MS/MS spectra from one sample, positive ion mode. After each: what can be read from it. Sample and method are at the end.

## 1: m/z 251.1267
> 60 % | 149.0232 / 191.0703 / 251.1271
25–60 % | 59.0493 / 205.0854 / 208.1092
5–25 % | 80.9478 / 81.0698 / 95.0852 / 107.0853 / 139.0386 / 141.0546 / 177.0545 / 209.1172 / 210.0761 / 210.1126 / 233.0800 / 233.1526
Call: Peaks explained: 205.0854 C12H13O3+, 191.0703 C11H11O3+, 177.0545 C10H9O3+, 149.0232 C8H5O3+, 139.0386 C7H7O3+, 59.0493 C3H7O+. C14H19O4+; most likely C14H18O4 as [M+H]+. No structure assigned. (p = 0.93). Retention time: 368 s.

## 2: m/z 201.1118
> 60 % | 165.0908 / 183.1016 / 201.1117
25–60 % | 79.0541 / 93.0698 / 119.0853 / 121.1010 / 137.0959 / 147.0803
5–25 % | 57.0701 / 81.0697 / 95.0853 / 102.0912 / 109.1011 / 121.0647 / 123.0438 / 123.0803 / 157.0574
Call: Composition C10H17O4+; not identified further. (p = 1.00). Retention time: 373 s.

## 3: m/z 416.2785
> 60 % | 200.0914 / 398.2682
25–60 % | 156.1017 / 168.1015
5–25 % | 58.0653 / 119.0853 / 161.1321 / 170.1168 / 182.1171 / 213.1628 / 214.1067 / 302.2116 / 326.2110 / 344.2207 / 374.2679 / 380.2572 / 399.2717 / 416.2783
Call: Main product ions: 398.2682 C25H36NO3+, 200.0914 C9H14NO4+. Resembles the [M+H]+ spectrum of a known compound (CCC(C)c1c(O)c(C(=O)C2C3C(C)CC(C)CC3C=CC2C2(C)OC2C)c(O)n1C, m/z 430.2952); the precursor differs by -CH2. That gives C25H37NO4 ([M+H]+). Likely change: one CH2 fewer (demethylated form or lower homolog). The link is tentative. Retention time: 373 s.

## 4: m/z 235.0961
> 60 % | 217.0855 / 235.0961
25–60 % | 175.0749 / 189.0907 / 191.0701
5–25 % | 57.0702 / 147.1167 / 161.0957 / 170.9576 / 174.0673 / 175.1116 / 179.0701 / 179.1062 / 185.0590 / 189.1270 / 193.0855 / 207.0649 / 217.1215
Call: Assigned ions: 217.0855 C13H13O3+, 191.0701 C11H11O3+, 189.0907 C12H13O2+, 175.0749 C11H11O2+, 161.0957 C11H13O+, 57.0702 C4H9+. C13H15O4+; most likely C13H14O4 as [M+H]+. No structure assigned. (p = 0.83). Retention time: 368 s.

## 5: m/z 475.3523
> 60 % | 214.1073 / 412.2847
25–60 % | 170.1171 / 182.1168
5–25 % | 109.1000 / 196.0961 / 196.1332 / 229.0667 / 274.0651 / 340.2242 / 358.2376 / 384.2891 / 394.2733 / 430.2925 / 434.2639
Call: Fragment formulas: 412.2847 C26H38NO3+, 214.1073 C10H16NO4+, 182.1168 C10H16NO2+, 170.1171 C9H16NO2+. Ion C28H47N2O4+; neutral C28H46N2O4, RDBE 7; structure open. Retention time: 372 s.

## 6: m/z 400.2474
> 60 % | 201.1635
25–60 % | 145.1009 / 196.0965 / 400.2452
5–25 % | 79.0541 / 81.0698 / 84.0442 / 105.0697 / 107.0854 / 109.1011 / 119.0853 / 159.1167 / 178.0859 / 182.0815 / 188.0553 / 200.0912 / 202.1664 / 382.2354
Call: Assigned ions: 201.1635 C15H21+, 196.0965 C10H14NO3+, 145.1009 C11H13+. Level 3: C24H33NO4 | [M+H]+ | Altersetin or isomer | CC=CC=CC1C=CC2CC(C)CCC2C1(C)C(O)=C1C(=O)C(C(C)O)N=C1O Alternative with the same formula: CC=CC=CC1C=CC2CC(C)CCC2C1(C)C(=O)c1c(O)[nH]c(C(C)O)c1O. Retention time: 372 s.

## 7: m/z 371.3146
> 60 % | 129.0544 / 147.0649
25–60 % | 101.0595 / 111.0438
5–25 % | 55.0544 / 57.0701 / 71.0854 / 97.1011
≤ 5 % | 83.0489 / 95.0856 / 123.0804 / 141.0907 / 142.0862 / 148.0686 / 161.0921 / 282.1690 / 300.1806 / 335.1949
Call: Fragment formulas: 147.0649 C6H11O4+, 129.0544 C6H9O3+, 111.0438 C6H7O2+, 101.0595 C5H9O2+. [M+H]+ of C22H42O4. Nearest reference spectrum Di(2-ethylhexyl) adipate, CCCCC(CC)COC(=O)CCCCC(=O)OCC(CC)CCCC; the fit is partial, so an isomer is as likely. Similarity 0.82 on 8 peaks. Retention time: 373 s.

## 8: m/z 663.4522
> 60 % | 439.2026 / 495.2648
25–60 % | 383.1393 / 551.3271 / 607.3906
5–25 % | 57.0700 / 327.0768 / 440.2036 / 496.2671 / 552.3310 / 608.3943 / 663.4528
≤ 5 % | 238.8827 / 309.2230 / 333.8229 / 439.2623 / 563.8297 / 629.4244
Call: Main product ions: 551.3271 C34H48O4P+, 495.2648 C30H40O4P+, 439.2026 C26H32O4P+. Level 2: Tris(2,4-di-tert-butylphenyl)phosphate | C42H63O4P | [M+H]+ | CC(C)(C)c1ccc(OP(=O)(Oc2ccc(C(C)(C)C)cc2C(C)(C)C)Oc2ccc(C(C)(C)C)cc2C(C)(C)C)c(C(C)(C)C)c1 A positional isomer or stereoisomer could give the same spectrum. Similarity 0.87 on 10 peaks. Retention time: 370 s.

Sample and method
MS platform: Q Exactive
Run type: blank
Method: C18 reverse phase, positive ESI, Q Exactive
Title: Chemical and Genetic Fungal Diversity
